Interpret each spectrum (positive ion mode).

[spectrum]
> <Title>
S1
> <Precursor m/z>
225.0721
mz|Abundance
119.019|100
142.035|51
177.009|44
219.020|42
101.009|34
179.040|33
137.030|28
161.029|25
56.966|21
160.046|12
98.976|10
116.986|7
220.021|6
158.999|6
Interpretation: Not annotated. CE 27.5.

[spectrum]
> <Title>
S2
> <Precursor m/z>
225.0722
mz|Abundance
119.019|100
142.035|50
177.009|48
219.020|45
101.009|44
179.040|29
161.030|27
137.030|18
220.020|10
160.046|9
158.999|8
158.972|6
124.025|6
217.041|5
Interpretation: Not annotated. CE 27.5.

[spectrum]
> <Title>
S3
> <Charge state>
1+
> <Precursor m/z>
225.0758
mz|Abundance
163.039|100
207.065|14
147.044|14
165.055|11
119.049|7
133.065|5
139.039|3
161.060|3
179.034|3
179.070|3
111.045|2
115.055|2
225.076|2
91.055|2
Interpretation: Ion formula C11H13O5+; adduct and structure open. Estimated probability 0.99. CE 27.5.
Peak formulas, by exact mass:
  119.049: C8H7O+
  133.065: C9H9O+
  147.044: C9H7O2+
  163.039: C9H7O3+
  165.055: C9H9O3+
  207.065: C11H11O4+
  225.076: C11H13O5+ precursor

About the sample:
Source given for the study: Ardisia japonica
Acquired on: Q Exactive
Dataset: Reference metabolome of Ardisia japonica, several tissues, redundant spectra removed
